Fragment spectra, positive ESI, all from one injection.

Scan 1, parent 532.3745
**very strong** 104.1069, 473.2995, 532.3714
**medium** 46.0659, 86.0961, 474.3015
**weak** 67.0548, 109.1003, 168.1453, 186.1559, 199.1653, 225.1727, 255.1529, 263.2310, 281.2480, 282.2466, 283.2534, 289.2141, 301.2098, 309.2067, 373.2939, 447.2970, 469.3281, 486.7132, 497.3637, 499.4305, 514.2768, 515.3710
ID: C26H56NO6P, [M+Na]+: LPC O-18:0 or an isomer (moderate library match). The spectrum gives chain length, not branching or attachment site. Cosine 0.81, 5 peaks.
Fragment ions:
- 86.0961 C5H12N+
- 104.1069 C5H14NO+
- 473.2995 C23H47NaO6P+
- 532.3714 C26H56NNaO6P+ precursor

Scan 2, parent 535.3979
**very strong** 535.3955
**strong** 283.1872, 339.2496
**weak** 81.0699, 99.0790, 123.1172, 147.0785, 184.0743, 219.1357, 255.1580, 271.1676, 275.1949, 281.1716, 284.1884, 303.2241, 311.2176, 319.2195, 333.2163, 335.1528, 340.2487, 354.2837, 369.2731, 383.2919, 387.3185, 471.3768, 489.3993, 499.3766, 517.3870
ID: Unassigned.

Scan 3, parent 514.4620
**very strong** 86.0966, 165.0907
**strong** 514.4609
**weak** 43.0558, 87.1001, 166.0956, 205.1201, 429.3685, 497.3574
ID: Ion formula C34H60NO2+; adduct and structure open. (p = 0.99).
Fragment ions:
- 86.0966 C5H12N+
- 165.0907 C10H13O2+
- 514.4609 C34H60NO2+ precursor

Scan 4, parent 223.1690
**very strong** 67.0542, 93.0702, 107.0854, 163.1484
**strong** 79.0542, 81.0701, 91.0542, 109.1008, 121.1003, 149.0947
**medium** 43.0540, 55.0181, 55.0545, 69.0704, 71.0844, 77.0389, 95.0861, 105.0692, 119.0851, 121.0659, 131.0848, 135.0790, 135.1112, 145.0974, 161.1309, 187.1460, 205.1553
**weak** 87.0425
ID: Ion formula C14H23O2+; adduct and structure open. (p = 1.00).
Fragment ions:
- 43.0540 C3H7+
- 55.0181 C3H3O+
- 55.0545 C4H7+
- 67.0542 C5H7+
- 69.0704 C5H9+
- 71.0844 C5H11+
- 77.0389 C6H5+
- 79.0542 C6H7+
- 81.0701 C6H9+
- 91.0542 C7H7+
- 93.0702 C7H9+
- 95.0861 C7H11+
- 105.0692 C8H9+
- 107.0854 C8H11+
- 109.1008 C8H13+
- 119.0851 C9H11+
- 121.1003 C9H13+
- 149.0947 C10H13O+
- 163.1484 C12H19+

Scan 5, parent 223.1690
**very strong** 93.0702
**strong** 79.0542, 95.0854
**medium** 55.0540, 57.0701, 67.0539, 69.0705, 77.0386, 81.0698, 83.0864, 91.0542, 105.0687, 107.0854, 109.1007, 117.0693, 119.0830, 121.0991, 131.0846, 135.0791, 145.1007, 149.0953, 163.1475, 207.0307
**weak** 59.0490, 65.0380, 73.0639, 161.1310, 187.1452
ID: Ion formula C14H23O2+; adduct and structure open. (p = 1.00).
Fragment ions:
- 55.0540 C4H7+
- 57.0701 C4H9+
- 67.0539 C5H7+
- 69.0705 C5H9+
- 73.0639 C4H9O+
- 77.0386 C6H5+
- 79.0542 C6H7+
- 81.0698 C6H9+
- 91.0542 C7H7+
- 93.0702 C7H9+
- 95.0854 C7H11+
- 105.0687 C8H9+
- 107.0854 C8H11+
- 109.1007 C8H13+
- 117.0693 C9H9+
- 145.1007 C11H13+
- 149.0953 C10H13O+
- 163.1475 C12H19+

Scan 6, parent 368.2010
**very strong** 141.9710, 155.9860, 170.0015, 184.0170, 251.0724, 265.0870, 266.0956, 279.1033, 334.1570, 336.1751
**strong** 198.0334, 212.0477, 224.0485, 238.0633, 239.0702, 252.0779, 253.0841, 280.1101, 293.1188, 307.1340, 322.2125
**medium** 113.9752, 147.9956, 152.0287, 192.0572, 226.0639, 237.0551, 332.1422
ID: No annotation.

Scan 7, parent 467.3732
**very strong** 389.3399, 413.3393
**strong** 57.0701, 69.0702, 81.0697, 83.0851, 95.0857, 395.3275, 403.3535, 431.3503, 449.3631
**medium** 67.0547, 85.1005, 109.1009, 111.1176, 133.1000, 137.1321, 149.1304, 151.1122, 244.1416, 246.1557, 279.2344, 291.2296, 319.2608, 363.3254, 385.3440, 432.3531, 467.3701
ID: Ion formula C28H51O5+; adduct and structure open. (p = 0.95).
Fragment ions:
- 57.0701 C4H9+
- 67.0547 C5H7+
- 69.0702 C5H9+
- 81.0697 C6H9+
- 83.0851 C6H11+
- 85.1005 C6H13+
- 95.0857 C7H11+
- 109.1009 C8H13+
- 111.1176 C8H15+
- 133.1000 C10H13+
- 137.1321 C10H17+
- 151.1122 C10H15O+
- 363.3254 C24H43O2+
- 385.3440 C27H45O+
- 389.3399 C26H45O2+
- 413.3393 C28H45O2+
- 431.3503 C28H47O3+
- 449.3631 C28H49O4+
- 467.3701 C28H51O5+ precursor

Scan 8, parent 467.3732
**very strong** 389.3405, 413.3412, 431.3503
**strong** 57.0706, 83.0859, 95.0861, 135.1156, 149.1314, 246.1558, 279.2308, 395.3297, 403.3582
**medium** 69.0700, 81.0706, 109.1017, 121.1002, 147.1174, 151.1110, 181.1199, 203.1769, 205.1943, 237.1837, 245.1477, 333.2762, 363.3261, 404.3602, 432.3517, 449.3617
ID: Best ion formula, uncertain: C28H51O5+. (p = 0.85).
Ranked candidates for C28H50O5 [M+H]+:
- 6% O=C(O)CC(O)(CCCCCCCCCCCC1(C2CCCCC2)CCCCC1)CC(=O)O
- 94% other
Fragment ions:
- 57.0706 C4H9+
- 69.0700 C5H9+
- 81.0706 C6H9+
- 83.0859 C6H11+
- 95.0861 C7H11+
- 109.1017 C8H13+
- 121.1002 C9H13+
- 135.1156 C10H15+
- 147.1174 C11H15+
- 149.1314 C11H17+
- 151.1110 C10H15O+
- 205.1943 C15H25+
- 237.1837 C15H25O2+
- 279.2308 C18H31O2+
- 363.3261 C24H43O2+
- 389.3405 C26H45O2+
- 395.3297 C28H43O+
- 413.3412 C28H45O2+
- 431.3503 C28H47O3+
- 449.3617 C28H49O4+

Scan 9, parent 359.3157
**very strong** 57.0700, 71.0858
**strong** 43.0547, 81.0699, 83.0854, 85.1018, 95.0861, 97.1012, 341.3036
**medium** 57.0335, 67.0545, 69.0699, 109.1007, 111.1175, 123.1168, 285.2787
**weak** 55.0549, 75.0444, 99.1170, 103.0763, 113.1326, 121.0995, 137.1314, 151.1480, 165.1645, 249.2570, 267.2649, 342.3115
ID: Lipid MG 18:0 (C21H42O4, [M+H]+), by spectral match. The spectrum gives chain length, not branching or attachment site. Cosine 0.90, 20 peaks.
Fragment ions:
- 55.0549 C4H7+
- 57.0335 C3H5O+
- 57.0700 C4H9+
- 67.0545 C5H7+
- 69.0699 C5H9+
- 71.0858 C5H11+
- 75.0444 C3H7O2+
- 81.0699 C6H9+
- 83.0854 C6H11+
- 85.1018 C6H13+
- 95.0861 C7H11+
- 97.1012 C7H13+
- 99.1170 C7H15+
- 109.1007 C8H13+
- 111.1175 C8H15+
- 123.1168 C9H15+
- 137.1314 C10H17+
- 341.3036 C21H41O3+

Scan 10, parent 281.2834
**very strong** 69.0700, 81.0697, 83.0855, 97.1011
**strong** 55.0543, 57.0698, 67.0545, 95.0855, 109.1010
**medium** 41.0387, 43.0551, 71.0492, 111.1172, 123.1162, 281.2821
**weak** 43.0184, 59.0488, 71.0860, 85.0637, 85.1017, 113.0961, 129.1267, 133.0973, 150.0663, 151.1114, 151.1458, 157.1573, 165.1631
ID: Ion formula C19H37O+; adduct and structure open. (p = 1.00).
Fragment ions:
- 41.0387 C3H5+
- 43.0551 C3H7+
- 55.0543 C4H7+
- 57.0698 C4H9+
- 59.0488 C3H7O+
- 67.0545 C5H7+
- 69.0700 C5H9+
- 71.0492 C4H7O+
- 71.0860 C5H11+
- 81.0697 C6H9+
- 83.0855 C6H11+
- 95.0855 C7H11+
- 97.1011 C7H13+
- 109.1010 C8H13+
- 111.1172 C8H15+
- 123.1162 C9H15+
- 129.1267 C8H17O+
- 157.1573 C10H21O+
- 281.2821 C19H37O+ precursor

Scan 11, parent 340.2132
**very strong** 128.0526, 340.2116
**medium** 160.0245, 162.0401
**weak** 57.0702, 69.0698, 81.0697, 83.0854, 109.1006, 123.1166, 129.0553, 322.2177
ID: Unknown.

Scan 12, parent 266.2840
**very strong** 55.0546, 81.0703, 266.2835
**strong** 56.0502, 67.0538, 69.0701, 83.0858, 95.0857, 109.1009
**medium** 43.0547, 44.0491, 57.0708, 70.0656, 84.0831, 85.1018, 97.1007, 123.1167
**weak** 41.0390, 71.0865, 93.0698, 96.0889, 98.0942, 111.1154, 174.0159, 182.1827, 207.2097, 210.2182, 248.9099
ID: Ion formula C18H36N+; adduct and structure open. (p = 1.00).
Fragment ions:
- 43.0547 C3H7+
- 44.0491 C2H6N+
- 55.0546 C4H7+
- 56.0502 C3H6N+
- 67.0538 C5H7+
- 69.0701 C5H9+
- 70.0656 C4H8N+
- 81.0703 C6H9+
- 83.0858 C6H11+
- 85.1018 C6H13+
- 95.0857 C7H11+
- 97.1007 C7H13+
- 109.1009 C8H13+
- 123.1167 C9H15+
- 207.2097 C15H27+
- 266.2835 C18H36N+ precursor

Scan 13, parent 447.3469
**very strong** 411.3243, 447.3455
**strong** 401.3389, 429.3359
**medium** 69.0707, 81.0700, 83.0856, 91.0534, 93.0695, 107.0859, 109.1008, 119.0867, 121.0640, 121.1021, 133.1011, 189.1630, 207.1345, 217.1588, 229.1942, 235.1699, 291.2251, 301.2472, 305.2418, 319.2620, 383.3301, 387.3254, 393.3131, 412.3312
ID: Ion formula C28H47O4+; adduct and structure open. (p = 0.97).
Fragment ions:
- 69.0707 C5H9+
- 81.0700 C6H9+
- 83.0856 C6H11+
- 91.0534 C7H7+
- 93.0695 C7H9+
- 107.0859 C8H11+
- 109.1008 C8H13+
- 121.0640 C8H9O+
- 133.1011 C10H13+
- 189.1630 C14H21+
- 217.1588 C15H21O+
- 229.1942 C17H25+
- 319.2620 C21H35O2+
- 383.3301 C27H43O+
- 387.3254 C26H43O2+
- 393.3131 C28H41O+
- 401.3389 C27H45O2+
- 411.3243 C28H43O2+
- 412.3312 C28H44O2+•
- 429.3359 C28H45O3+
- 447.3455 C28H47O4+ precursor

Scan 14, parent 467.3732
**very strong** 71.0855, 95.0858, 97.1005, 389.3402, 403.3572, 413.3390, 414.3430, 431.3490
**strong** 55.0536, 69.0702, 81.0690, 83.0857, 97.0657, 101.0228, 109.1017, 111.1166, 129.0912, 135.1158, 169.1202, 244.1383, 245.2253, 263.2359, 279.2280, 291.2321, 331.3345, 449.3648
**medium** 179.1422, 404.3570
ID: Best ion formula, uncertain: C28H51O5+. (p = 0.90).
Fragment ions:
- 55.0536 C4H7+
- 69.0702 C5H9+
- 71.0855 C5H11+
- 81.0690 C6H9+
- 83.0857 C6H11+
- 95.0858 C7H11+
- 97.1005 C7H13+
- 101.0228 C4H5O3+
- 109.1017 C8H13+
- 111.1166 C8H15+
- 129.0912 C7H13O2+
- 135.1158 C10H15+
- 179.1422 C12H19O+
- 245.2253 C18H29+
- 263.2359 C18H31O+
- 291.2321 C19H31O2+
- 331.3345 C24H43+
- 389.3402 C26H45O2+
- 403.3572 C27H47O2+
- 413.3390 C28H45O2+

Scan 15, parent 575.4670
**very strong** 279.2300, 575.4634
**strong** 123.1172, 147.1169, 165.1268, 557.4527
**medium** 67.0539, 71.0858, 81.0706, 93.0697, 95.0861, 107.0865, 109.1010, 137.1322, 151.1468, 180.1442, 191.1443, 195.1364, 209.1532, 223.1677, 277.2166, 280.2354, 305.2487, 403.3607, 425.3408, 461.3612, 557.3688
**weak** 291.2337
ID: Best ion formula, uncertain: C36H63O5+. (p = 0.65).
Fragment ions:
- 67.0539 C5H7+
- 71.0858 C5H11+
- 81.0706 C6H9+
- 93.0697 C7H9+
- 95.0861 C7H11+
- 109.1010 C8H13+
- 123.1172 C9H15+
- 137.1322 C10H17+
- 147.1169 C11H15+
- 151.1468 C11H19+
- 165.1268 C11H17O+
- 209.1532 C13H21O2+
- 223.1677 C14H23O2+
- 277.2166 C18H29O2+
- 279.2300 C18H31O2+
- 461.3612 C29H49O4+
- 557.4527 C36H61O4+
- 575.4634 C36H63O5+ precursor

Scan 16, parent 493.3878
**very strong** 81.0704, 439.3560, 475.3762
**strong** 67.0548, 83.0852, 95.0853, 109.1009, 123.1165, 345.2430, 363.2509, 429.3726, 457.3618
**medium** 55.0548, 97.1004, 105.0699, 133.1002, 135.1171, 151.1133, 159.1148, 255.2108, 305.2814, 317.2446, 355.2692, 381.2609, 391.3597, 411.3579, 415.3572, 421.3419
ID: Ion formula C30H53O5+; adduct and structure open. (p = 0.91).
Fragment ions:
- 55.0548 C4H7+
- 67.0548 C5H7+
- 81.0704 C6H9+
- 83.0852 C6H11+
- 95.0853 C7H11+
- 97.1004 C7H13+
- 105.0699 C8H9+
- 109.1009 C8H13+
- 123.1165 C9H15+
- 133.1002 C10H13+
- 135.1171 C10H15+
- 255.2108 C19H27+
- 363.2509 C22H35O4+
- 415.3572 C28H47O2+
- 429.3726 C29H49O2+
- 439.3560 C30H47O2+
- 475.3762 C30H51O4+

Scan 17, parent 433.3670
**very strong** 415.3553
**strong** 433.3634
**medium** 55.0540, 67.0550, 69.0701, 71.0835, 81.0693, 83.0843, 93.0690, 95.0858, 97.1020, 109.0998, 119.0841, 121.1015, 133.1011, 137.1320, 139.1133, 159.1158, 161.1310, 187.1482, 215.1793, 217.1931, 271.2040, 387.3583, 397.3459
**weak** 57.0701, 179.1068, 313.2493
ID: Ion formula C28H49O3+; adduct and structure open. (p = 0.99).
Fragment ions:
- 55.0540 C4H7+
- 57.0701 C4H9+
- 67.0550 C5H7+
- 69.0701 C5H9+
- 81.0693 C6H9+
- 83.0843 C6H11+
- 93.0690 C7H9+
- 95.0858 C7H11+
- 121.1015 C9H13+
- 133.1011 C10H13+
- 137.1320 C10H17+
- 159.1158 C12H15+
- 179.1068 C11H15O2+
- 187.1482 C14H19+
- 215.1793 C16H23+
- 397.3459 C28H45O+
- 415.3553 C28H47O2+
- 433.3634 C28H49O3+ precursor

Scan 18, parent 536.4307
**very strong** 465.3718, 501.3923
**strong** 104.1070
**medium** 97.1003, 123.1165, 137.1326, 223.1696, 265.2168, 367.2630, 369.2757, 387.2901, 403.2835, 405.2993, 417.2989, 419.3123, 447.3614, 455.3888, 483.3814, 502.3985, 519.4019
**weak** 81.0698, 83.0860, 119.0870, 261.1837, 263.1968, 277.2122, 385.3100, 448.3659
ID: The ion is best explained as C32H58NO5+.
Fragment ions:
- 81.0698 C6H9+
- 83.0860 C6H11+
- 97.1003 C7H13+
- 123.1165 C9H15+
- 137.1326 C10H17+
- 223.1696 C14H23O2+
- 261.1837 C17H25O2+
- 405.2993 C25H41O4+
- 447.3614 C32H47O+
- 455.3888 C31H51O2+
- 465.3718 C32H49O2+
- 483.3814 C32H51O3+
- 501.3923 C32H53O4+
- 519.4019 C32H55O5+

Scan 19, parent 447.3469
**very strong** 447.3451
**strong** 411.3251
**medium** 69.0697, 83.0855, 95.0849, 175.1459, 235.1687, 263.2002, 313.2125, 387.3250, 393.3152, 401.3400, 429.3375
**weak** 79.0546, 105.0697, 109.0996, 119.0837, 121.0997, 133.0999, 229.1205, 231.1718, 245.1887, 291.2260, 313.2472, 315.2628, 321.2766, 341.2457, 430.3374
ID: Ion formula C28H47O4+; adduct and structure open. (p = 0.97).
Fragment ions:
- 69.0697 C5H9+
- 79.0546 C6H7+
- 83.0855 C6H11+
- 95.0849 C7H11+
- 105.0697 C8H9+
- 133.0999 C10H13+
- 235.1687 C15H23O2+
- 245.1887 C17H25O+
- 263.2002 C17H27O2+
- 387.3250 C26H43O2+
- 393.3152 C28H41O+
- 401.3400 C27H45O2+
- 411.3251 C28H43O2+
- 447.3451 C28H47O4+ precursor

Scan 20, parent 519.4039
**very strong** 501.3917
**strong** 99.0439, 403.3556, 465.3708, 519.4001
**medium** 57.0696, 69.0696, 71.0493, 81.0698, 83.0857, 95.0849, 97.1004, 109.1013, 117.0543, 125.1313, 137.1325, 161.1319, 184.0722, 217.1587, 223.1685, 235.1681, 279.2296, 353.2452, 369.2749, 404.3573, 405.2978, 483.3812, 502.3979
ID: Ion formula C32H55O5+; adduct and structure open. (p = 0.96).
Fragment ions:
- 57.0696 C4H9+
- 69.0696 C5H9+
- 71.0493 C4H7O+
- 81.0698 C6H9+
- 83.0857 C6H11+
- 95.0849 C7H11+
- 97.1004 C7H13+
- 99.0439 C5H7O2+
- 109.1013 C8H13+
- 117.0543 C5H9O3+
- 125.1313 C9H17+
- 137.1325 C10H17+
- 161.1319 C12H17+
- 217.1587 C15H21O+
- 223.1685 C14H23O2+
- 235.1681 C15H23O2+
- 403.3556 C27H47O2+
- 405.2978 C25H41O4+
- 465.3708 C32H49O2+
- 483.3812 C32H51O3+
- 501.3917 C32H53O4+
- 519.4001 C32H55O5+ precursor

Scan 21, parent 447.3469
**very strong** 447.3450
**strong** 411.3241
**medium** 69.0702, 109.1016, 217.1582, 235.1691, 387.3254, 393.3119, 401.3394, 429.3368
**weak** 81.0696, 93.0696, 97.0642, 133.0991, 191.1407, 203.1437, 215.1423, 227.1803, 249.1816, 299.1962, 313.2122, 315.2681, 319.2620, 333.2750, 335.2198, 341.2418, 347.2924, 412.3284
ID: Ion formula C28H47O4+; adduct and structure open. (p = 0.97).
Fragment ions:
- 69.0702 C5H9+
- 81.0696 C6H9+
- 93.0696 C7H9+
- 97.0642 C6H9O+
- 109.1016 C8H13+
- 215.1423 C15H19O+
- 217.1582 C15H21O+
- 235.1691 C15H23O2+
- 315.2681 C22H35O+
- 319.2620 C21H35O2+
- 335.2198 C20H31O4+
- 347.2924 C23H39O2+
- 387.3254 C26H43O2+
- 401.3394 C27H45O2+
- 411.3241 C28H43O2+
- 429.3368 C28H45O3+
- 447.3450 C28H47O4+ precursor

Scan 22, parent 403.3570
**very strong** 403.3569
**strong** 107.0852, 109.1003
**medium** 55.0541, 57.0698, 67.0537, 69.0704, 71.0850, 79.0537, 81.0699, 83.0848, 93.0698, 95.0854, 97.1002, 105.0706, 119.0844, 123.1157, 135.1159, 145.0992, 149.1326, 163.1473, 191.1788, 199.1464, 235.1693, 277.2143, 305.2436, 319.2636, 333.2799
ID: Ion formula C27H47O2+; adduct and structure open. (p = 1.00).
Fragment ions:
- 55.0541 C4H7+
- 57.0698 C4H9+
- 67.0537 C5H7+
- 69.0704 C5H9+
- 71.0850 C5H11+
- 79.0537 C6H7+
- 81.0699 C6H9+
- 83.0848 C6H11+
- 93.0698 C7H9+
- 95.0854 C7H11+
- 97.1002 C7H13+
- 107.0852 C8H11+
- 109.1003 C8H13+
- 119.0844 C9H11+
- 123.1157 C9H15+
- 135.1159 C10H15+
- 149.1326 C11H17+
- 163.1473 C12H19+
- 191.1788 C14H23+
- 235.1693 C15H23O2+
- 277.2143 C18H29O2+
- 319.2636 C21H35O2+
- 403.3569 C27H47O2+ precursor

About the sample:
Organism: Homo sapiens
MS platform: 6545 Q-TOF LC/MS
Data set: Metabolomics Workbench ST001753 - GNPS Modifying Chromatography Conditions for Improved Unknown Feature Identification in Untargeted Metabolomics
